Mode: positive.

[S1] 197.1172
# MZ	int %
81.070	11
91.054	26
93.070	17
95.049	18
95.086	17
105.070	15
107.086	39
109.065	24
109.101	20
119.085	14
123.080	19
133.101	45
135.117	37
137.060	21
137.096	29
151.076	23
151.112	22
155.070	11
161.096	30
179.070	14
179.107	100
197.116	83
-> Level 3: C11H16O3 | [M+H]+ | Loliolide or isomer | CC1(C)CC(O)CC2(C)OC(=O)C=C12. Compound class: Organoheterocyclic compounds > Benzofurans. Elutes at 864 s.
Peaks:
197.116 C11H17O3+ (precursor)
179.107 C11H15O2+
161.096 C11H13O+
151.112 C10H15O+
151.076 C9H11O2+
137.096 C9H13O+
137.060 C8H9O2+
135.117 C10H15+
133.101 C10H13+
123.080 C8H11O+
119.085 C9H11+
109.101 C8H13+
109.065 C7H9O+
107.086 C8H11+
105.070 C8H9+
95.086 C7H11+
95.049 C6H7O+
93.070 C7H9+
91.054 C7H7+
81.070 C6H9+

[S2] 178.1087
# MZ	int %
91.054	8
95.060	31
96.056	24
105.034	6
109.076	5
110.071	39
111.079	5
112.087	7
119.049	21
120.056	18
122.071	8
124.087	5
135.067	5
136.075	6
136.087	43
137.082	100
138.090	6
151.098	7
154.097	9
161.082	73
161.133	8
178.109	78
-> The ion is C8H12N5+. Estimated probability 1.00. Elutes at 783 s.
Peaks:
178.109 C8H12N5+ (precursor)
161.082 C8H9N4+
151.098 C7H11N4+
137.082 C6H9N4+
136.087 C7H10N3+
135.067 C6H7N4+
124.087 C6H10N3+
122.071 C6H8N3+
120.056 C6H6N3+
112.087 C5H10N3+
110.071 C5H8N3+
109.076 C6H9N2+
96.056 C4H6N3+
95.060 C5H7N2+

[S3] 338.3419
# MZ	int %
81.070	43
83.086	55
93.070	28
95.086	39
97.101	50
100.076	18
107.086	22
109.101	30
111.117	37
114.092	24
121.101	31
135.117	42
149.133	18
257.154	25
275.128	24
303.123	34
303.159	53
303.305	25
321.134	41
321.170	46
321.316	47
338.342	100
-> The ion is C22H44NO+. Estimated probability 0.99. Elutes at 827 s.
Peaks:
338.342 C22H44NO+ (precursor)
321.316 C22H41O+
303.305 C22H39+
149.133 C11H17+
135.117 C10H15+
121.101 C9H13+
114.092 C6H12NO+
111.117 C8H15+
109.101 C8H13+
107.086 C8H11+
100.076 C5H10NO+
97.101 C7H13+
95.086 C7H11+
93.070 C7H9+
83.086 C6H11+
81.070 C6H9+

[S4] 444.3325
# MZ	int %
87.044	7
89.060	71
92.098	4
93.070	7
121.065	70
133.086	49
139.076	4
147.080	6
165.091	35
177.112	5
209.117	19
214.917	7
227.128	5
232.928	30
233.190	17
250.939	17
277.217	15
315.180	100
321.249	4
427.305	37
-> C24H46NO6+; most likely C24H42O6 as [M+NH4]+. No structure assigned. Likely class: Benzene and substituted derivatives. Estimated probability 1.00. Elutes at 791 s.
Ranked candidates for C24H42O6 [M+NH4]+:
CC(C)(C)CC(C)(C)c1ccc(OCCOCCOCCOCCOCCO)cc1, p=47%
something else, p=53%
Peaks:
427.305 C24H43O6+
315.180 C16H27O6+
233.190 C16H25O+
227.128 C12H19O4+
209.117 C12H17O3+
165.091 C10H13O2+
147.080 C10H11O+
121.065 C8H9O+
93.070 C7H9+
87.044 C4H7O2+

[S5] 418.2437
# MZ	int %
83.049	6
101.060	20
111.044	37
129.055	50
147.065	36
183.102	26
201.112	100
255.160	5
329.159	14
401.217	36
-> [M+NH4]+ of C20H32O8. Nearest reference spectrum (AA-BD)2 cylic, O=C1CCCCC(=O)OCCCCOC(=O)CCCCC(=O)OCCCCO1; the fit is partial, so an isomer is as likely. Elutes at 803 s.
Peaks:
401.217 C20H33O8+
255.160 C14H23O4+
201.112 C10H17O4+
183.102 C10H15O3+
147.065 C6H11O4+
129.055 C6H9O3+
111.044 C6H7O2+
101.060 C5H9O2+
83.049 C5H7O+

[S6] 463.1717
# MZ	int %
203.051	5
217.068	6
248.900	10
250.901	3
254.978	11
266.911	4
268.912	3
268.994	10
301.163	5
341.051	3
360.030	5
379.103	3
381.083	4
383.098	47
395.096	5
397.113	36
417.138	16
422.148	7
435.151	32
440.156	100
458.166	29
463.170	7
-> No annotation. Elutes at 789 s.

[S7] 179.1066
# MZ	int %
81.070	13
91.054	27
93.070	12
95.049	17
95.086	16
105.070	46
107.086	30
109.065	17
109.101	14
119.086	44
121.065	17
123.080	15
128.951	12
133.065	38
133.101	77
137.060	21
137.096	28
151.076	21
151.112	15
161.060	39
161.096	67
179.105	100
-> The ion is C11H15O2+. Estimated probability 1.00. Elutes at 857 s.
Peaks:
179.105 C11H15O2+ (precursor)
161.096 C11H13O+
151.112 C10H15O+
151.076 C9H11O2+
137.096 C9H13O+
137.060 C8H9O2+
133.101 C10H13+
133.065 C9H9O+
123.080 C8H11O+
121.065 C8H9O+
119.086 C9H11+
109.101 C8H13+
109.065 C7H9O+
107.086 C8H11+
105.070 C8H9+
95.086 C7H11+
95.049 C6H7O+
93.070 C7H9+
91.054 C7H7+
81.070 C6H9+

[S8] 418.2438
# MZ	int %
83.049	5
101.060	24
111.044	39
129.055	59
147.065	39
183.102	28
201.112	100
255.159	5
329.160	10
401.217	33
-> Formula C20H32O8, ion [M+NH4]+. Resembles (AA-BD)2 cylic (O=C1CCCCC(=O)OCCCCOC(=O)CCCCC(=O)OCCCCO1) but not peak for peak; possibly an isomer. Elutes at 858 s.
Peaks:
401.217 C20H33O8+
255.159 C14H23O4+
201.112 C10H17O4+
183.102 C10H15O3+
147.065 C6H11O4+
129.055 C6H9O3+
111.044 C6H7O2+
101.060 C5H9O2+
83.049 C5H7O+

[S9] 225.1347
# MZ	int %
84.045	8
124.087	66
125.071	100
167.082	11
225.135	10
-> The ion is C10H17N4O2+. Another ion of the same compound would help confirm this. Estimated probability 0.95. Elutes at 784 s.
Peaks:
225.135 C10H17N4O2+ (precursor)
167.082 C8H11N2O2+
125.071 C6H9N2O+
124.087 C6H10N3+
84.045 C4H6NO+

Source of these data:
Source given for the study: environmental samples
Acquired on: Q Exactive
Study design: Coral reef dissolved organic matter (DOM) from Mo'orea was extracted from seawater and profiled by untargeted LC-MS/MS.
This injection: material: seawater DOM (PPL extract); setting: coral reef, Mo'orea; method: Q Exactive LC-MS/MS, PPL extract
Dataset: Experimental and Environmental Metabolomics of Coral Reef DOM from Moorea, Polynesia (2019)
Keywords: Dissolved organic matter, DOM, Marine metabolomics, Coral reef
